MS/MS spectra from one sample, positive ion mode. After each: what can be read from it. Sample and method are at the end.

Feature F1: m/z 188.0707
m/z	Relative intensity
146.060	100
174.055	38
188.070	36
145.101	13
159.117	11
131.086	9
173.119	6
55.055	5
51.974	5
Composition C11H10NO2+; not identified further. Elutes at 227 s.
Assigned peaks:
  146.060 C9H8NO+ (C2H2O lost)
  174.055 C10H8NO2+ (CH2 lost)
  188.070 precursor

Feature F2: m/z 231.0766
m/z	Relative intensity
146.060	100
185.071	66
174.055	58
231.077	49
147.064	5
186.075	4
C12H11N2O3+; most likely C12H10N2O3 as [M+H]+. No structure assigned. Class: Carboxylic acids and derivatives. Elutes at 206 s.
Structure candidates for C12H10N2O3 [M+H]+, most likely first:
  2-(quinoline-2-carbonylamino)acetic acid, O=C(O)CNC(=O)c1ccc2ccccc2n1 (0.45)
  2-(isoquinoline-1-carbonylamino)acetic acid, O=C(O)CNC(=O)c1nccc2ccccc12 (in silico) (0.08)
  none of these (0.47)
Assigned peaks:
  146.060 C9H8NO+ (C3H3NO2 lost)
  174.055 C10H8NO2+ (C2H3NO lost)
  185.071 C11H9N2O+ (CH2O2 lost)
  231.077 precursor

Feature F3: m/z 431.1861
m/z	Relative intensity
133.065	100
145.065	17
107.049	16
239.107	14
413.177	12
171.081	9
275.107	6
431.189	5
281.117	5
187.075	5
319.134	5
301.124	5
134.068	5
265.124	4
Composition C27H27O5+; not identified further. Elutes at 247 s.
Assigned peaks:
  107.049 C7H7O+
  133.065 C9H9O+
  145.065 C10H9O+
  171.081 C12H11O+
  187.075 C12H11O2+
  239.107 C16H15O2+
  275.107 C19H15O2+
  281.117 C18H17O3+
  319.134 C21H19O3+
  431.189 precursor

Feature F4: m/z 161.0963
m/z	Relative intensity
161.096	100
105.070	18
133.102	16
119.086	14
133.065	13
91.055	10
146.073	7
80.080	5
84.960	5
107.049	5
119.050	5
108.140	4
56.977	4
Composition C11H13O+; not identified further. Elutes at 249 s.
Assigned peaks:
  91.055 C7H7+ (C4H6O lost)
  105.070 C8H9+ (C3H4O lost)
  107.049 C7H7O+ (C4H6 lost)
  119.050 C8H7O+ (C3H6 lost)
  119.086 C9H11+ (C2H2O lost)
  133.065 C9H9O+ (C2H4 lost)
  133.102 C10H13+ (CO lost)
  146.073 C10H10O+•
  161.096 precursor

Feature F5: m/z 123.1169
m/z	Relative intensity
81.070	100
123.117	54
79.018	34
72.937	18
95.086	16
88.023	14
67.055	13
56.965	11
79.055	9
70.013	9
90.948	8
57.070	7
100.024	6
Composition C9H15+; not identified further. Elutes at 218 s.
Assigned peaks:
  57.070 C4H9+ (C5H6 lost)
  67.055 C5H7+ (C4H8 lost)
  79.055 C6H7+ (C3H8 lost)
  81.070 C6H9+ (C3H6 lost)
  95.086 C7H11+ (C2H4 lost)
  123.117 precursor

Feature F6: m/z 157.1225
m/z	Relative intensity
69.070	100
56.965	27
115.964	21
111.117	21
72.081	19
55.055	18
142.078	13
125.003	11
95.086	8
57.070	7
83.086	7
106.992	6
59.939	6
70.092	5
C9H17O2+; most likely C9H16O2 as [M+H]+. No structure assigned. Elutes at 217 s.
Assigned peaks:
  55.055 C4H7+
  57.070 C4H9+
  69.070 C5H9+ (C4H8O2 lost)
  83.086 C6H11+ (C3H6O2 lost)
  95.086 C7H11+ (C2H6O2 lost)
  111.117 C8H15+ (CH2O2 lost)

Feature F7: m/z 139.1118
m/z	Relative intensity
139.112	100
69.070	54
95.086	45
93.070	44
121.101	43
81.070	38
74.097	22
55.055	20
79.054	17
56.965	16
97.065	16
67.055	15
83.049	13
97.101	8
Composition C9H15O+; not identified further. Elutes at 221 s.
Assigned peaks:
  55.055 C4H7+ (C5H8O lost)
  67.055 C5H7+ (C4H8O lost)
  69.070 C5H9+ (C4H6O lost)
  79.054 C6H7+ (C3H8O lost)
  81.070 C6H9+ (C3H6O lost)
  83.049 C5H7O+ (C4H8 lost)
  93.070 C7H9+ (C2H6O lost)
  95.086 C7H11+ (C2H4O lost)
  97.065 C6H9O+ (C3H6 lost)
  97.101 C7H13+ (C2H2O lost)
  121.101 C9H13+ (H2O lost)
  139.112 precursor

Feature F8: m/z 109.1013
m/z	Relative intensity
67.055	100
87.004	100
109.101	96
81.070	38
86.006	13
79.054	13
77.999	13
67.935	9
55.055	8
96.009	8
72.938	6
Composition C8H13+; not identified further. Elutes at 189 s.
Assigned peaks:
  55.055 C4H7+ (C4H6 lost)
  67.055 C5H7+ (C3H6 lost)
  79.054 C6H7+ (C2H6 lost)
  81.070 C6H9+ (C2H4 lost)
  109.101 precursor

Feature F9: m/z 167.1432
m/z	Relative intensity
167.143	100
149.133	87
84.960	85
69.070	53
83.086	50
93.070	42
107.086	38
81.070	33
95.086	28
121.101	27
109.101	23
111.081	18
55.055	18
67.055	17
Composition C11H19O+; not identified further. Elutes at 263 s.
Assigned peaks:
  55.055 C4H7+
  67.055 C5H7+
  69.070 C5H9+ (C6H10O lost)
  81.070 C6H9+ (C5H10O lost)
  83.086 C6H11+ (C5H8O lost)
  93.070 C7H9+ (C4H10O lost)
  95.086 C7H11+ (C4H8O lost)
  107.086 C8H11+ (C3H8O lost)
  109.101 C8H13+ (C3H6O lost)
  111.081 C7H11O+ (C4H8 lost)
  121.101 C9H13+ (C2H6O lost)
  149.133 C11H17+ (H2O lost)
  167.143 precursor

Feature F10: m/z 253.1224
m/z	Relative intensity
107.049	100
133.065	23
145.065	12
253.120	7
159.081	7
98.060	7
Composition C17H17O2+; not identified further. Elutes at 208 s.
Assigned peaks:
  107.049 C7H7O+
  133.065 C9H9O+
  145.065 C10H9O+
  159.081 C11H11O+ (C6H6O lost)
  253.120 precursor

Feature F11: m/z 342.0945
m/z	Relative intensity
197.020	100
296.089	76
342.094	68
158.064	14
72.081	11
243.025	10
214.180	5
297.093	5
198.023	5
C14H20N3O3S2+; most likely C14H19N3O3S2 as [M+H]+. No structure assigned. Elutes at 257 s.
Structure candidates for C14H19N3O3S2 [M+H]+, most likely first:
  CCc1nc(C2=NC(C(=O)NC(C(=O)O)C(C)C)CS2)cs1 (in silico) (0.11)
  none of these (0.89)
Assigned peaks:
  72.081 C4H10N+
  158.064 C7H12NOS+
  197.020 C8H9N2S2+
  243.025 C9H11N2O2S2+ (C5H9NO lost)
  296.089 C13H18N3OS2+ (CH2O2 lost)
  342.094 precursor

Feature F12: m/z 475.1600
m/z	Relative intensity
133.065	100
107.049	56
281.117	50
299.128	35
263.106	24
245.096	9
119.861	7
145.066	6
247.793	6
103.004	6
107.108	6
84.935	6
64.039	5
C24H27O10+; most likely C24H26O10 as [M+H]+. No structure assigned. Class: Lignan glycosides. Elutes at 209 s.
Structure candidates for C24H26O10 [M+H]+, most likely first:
  Enterolactone 3''-glucuronide, O=C1OCC(Cc2cccc(OC3OC(C(=O)O)C(O)C(O)C3O)c2)C1Cc1cccc(O)c1 (0.36)
  Enterolactone 3'-glucuronide, O=C1OCC(Cc2cccc(O)c2)C1Cc1cccc(OC2OC(C(=O)O)C(O)C(O)C2O)c1 (0.32)
  none of these (0.32)
Assigned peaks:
  107.049 C7H7O+
  133.065 C9H9O+
  145.066 C10H9O+
  245.096 C18H13O+
  263.106 C18H15O2+
  281.117 C18H17O3+
  299.128 C18H19O4+

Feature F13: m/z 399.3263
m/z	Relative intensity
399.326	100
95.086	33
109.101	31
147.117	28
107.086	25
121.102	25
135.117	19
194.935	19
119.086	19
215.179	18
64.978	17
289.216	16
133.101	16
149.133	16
C27H43O2+; most likely C27H46O4 as [M+H-2H2O]+. No structure assigned. Class: Steroids and steroid derivatives. Elutes at 404 s.
Structure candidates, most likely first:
  3beta,7beta-Dihydroxy-5beta-cholestan-26-oic acid, CC(CCCC(C)C1CCC2C3C(O)CC4CC(O)CCC4(C)C3CCC12C)C(=O)O as [M+H-2H2O]+ (0.21)
  3-hydroxy-5-cholestenoic acid, CC(CCCC(C)C1CCC2C3CC=C4CC(O)CCC4(C)C3CCC12C)C(=O)O as [M+H-H2O]+ (0.20)
  none of these (0.59)
Assigned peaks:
  95.086 C7H11+
  107.086 C8H11+
  109.101 C8H13+
  119.086 C9H11+
  121.102 C9H13+
  133.101 C10H13+
  135.117 C10H15+
  147.117 C11H15+
  149.133 C11H17+
  215.179 C16H23+
  289.216 C19H29O2+
  399.326 precursor

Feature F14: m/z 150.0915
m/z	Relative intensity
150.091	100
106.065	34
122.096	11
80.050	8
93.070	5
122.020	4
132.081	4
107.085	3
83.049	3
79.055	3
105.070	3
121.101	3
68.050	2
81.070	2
Composition C9H12NO+; not identified further. Elutes at 192 s.
Assigned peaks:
  68.050 C4H6N+ (C5H6O lost)
  79.055 C6H7+ (C3H5NO lost)
  80.050 C5H6N+ (C4H6O lost)
  81.070 C6H9+ (C3H3NO lost)
  83.049 C5H7O+ (C4H5N lost)
  93.070 C7H9+ (C2H3NO lost)
  105.070 C8H9+ (CH3NO lost)
  106.065 C7H8N+ (C2H4O lost)
  107.085 C8H11+ (HNCO lost)
  122.096 C8H12N+ (CO lost)
  132.081 C9H10N+ (H2O lost)
  150.091 precursor

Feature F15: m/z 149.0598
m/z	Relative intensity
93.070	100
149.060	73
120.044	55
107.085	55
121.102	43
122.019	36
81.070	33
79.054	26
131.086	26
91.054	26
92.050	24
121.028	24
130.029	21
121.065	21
Composition C9H9O2+; not identified further. Elutes at 213 s.
Assigned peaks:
  79.054 C6H7+ (C3H2O2 lost)
  91.054 C7H7+ (C2H2O2 lost)
  93.070 C7H9+ (C2O2 lost)
  121.028 C7H5O2+ (C2H4 lost)
  121.065 C8H9O+ (CO lost)
  149.060 precursor

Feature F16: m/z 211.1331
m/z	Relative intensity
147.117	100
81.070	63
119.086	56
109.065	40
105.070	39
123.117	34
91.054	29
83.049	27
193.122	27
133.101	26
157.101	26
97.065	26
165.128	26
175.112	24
Composition C12H19O3+; not identified further. Elutes at 200 s.
Assigned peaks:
  81.070 C6H9+
  83.049 C5H7O+
  91.054 C7H7+
  97.065 C6H9O+
  105.070 C8H9+
  109.065 C7H9O+
  119.086 C9H11+ (C3H8O3 lost)
  123.117 C9H15+ (C3H4O3 lost)
  133.101 C10H13+ (C2H6O3 lost)
  147.117 C11H15+ (CH2O2 + H2O lost)
  157.101 C12H13+ (3 H2O lost)
  165.128 C11H17O+ (CH2O2 lost)
  175.112 C12H15O+ (2 H2O lost)
  193.122 C12H17O2+ (H2O lost)

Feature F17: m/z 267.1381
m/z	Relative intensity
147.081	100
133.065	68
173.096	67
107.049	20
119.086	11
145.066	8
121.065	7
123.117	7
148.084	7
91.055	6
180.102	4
Composition C18H19O2+; not identified further. Elutes at 216 s.
Assigned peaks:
  91.055 C7H7+
  107.049 C7H7O+
  119.086 C9H11+
  121.065 C8H9O+
  133.065 C9H9O+
  145.066 C10H9O+
  147.081 C10H11O+
  173.096 C12H13O+ (C6H6O lost)

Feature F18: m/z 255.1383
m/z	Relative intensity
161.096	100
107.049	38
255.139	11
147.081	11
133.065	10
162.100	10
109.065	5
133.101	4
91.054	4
Composition C17H19O2+; not identified further. Elutes at 249 s.
Assigned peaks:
  91.054 C7H7+
  107.049 C7H7O+
  109.065 C7H9O+
  133.065 C9H9O+
  133.101 C10H13+
  147.081 C10H11O+
  161.096 C11H13O+ (C6H6O lost)
  255.139 precursor

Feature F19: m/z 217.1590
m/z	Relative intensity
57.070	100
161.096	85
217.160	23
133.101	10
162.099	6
C15H21O+; most likely C15H20O as [M+H]+. No structure assigned. Elutes at 286 s.
Structure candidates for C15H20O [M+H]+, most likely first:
  6-tert-butyl-2,2-dimethylchromene, CC1(C)C=Cc2cc(C(C)(C)C)ccc2O1 (0.22)
  none of these (0.78)
Assigned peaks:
  57.070 C4H9+
  133.101 C10H13+ (C5H8O lost)
  161.096 C11H13O+ (C4H8 lost)
  217.160 precursor

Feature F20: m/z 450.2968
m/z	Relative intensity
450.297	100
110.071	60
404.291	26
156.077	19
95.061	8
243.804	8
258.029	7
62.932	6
C24H40N3O5+; most likely C24H39N3O5 as [M+H]+. No structure assigned. Class: Carboxylic acids and derivatives. Elutes at 232 s.
Assigned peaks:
  95.061 C5H7N2+
  110.071 C5H8N3+
  156.077 C6H10N3O2+
  404.291 C23H38N3O3+ (CH2O2 lost)
  450.297 precursor

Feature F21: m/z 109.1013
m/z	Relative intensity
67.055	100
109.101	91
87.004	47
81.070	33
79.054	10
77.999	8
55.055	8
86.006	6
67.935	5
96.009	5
Composition C8H13+; not identified further. Elutes at 219 s.
Assigned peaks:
  55.055 C4H7+ (C4H6 lost)
  67.055 C5H7+ (C3H6 lost)
  79.054 C6H7+ (C2H6 lost)
  81.070 C6H9+ (C2H4 lost)
  109.101 precursor

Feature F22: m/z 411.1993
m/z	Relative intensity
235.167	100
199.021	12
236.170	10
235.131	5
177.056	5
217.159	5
C19H32NaO8+; most likely C19H32O8 as [M+Na]+. No structure assigned. Elutes at 220 s.
Assigned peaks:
  177.056 C10H9O3+
  199.021 C6H8NaO6+
  217.159 C15H21O+
  235.131 C12H20NaO3+
  235.167 C13H24NaO2+

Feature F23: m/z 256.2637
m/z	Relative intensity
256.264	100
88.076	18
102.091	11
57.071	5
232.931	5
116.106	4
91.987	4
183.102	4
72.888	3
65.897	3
C16H34NO+; most likely C16H33NO as [M+H]+. No structure assigned. Elutes at 452 s.
Structure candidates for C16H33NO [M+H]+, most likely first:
  Palmitamide, CCCCCCCCCCCCCCCC(N)=O (0.47)
  none of these (0.53)
Assigned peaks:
  57.071 C4H9+
  88.076 C4H10NO+
  102.091 C5H12NO+
  256.264 precursor

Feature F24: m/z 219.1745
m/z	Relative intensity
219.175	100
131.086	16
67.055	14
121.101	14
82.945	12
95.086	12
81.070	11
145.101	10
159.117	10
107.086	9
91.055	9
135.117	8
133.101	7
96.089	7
Composition C15H23O+; not identified further. Elutes at 366 s.
Assigned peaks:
  67.055 C5H7+
  81.070 C6H9+
  91.055 C7H7+
  95.086 C7H11+
  107.086 C8H11+
  121.101 C9H13+ (C6H10O lost)
  131.086 C10H11+ (C5H12O lost)
  133.101 C10H13+ (C5H10O lost)
  135.117 C10H15+ (C5H8O lost)
  145.101 C11H13+ (C4H10O lost)
  159.117 C12H15+ (C3H8O lost)
  219.175 precursor

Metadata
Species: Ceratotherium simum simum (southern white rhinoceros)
Mass spectrometer: Q Exactive
Sex: female
Setting: zoo
Extract: methanol-water (1:1)
Method: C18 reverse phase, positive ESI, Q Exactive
Material: feces
Health: healthy
Latitude and longitude as deposited: 32.88 N, 117.23 W
Title: SD Zoo - Rhino fecal samples 2019
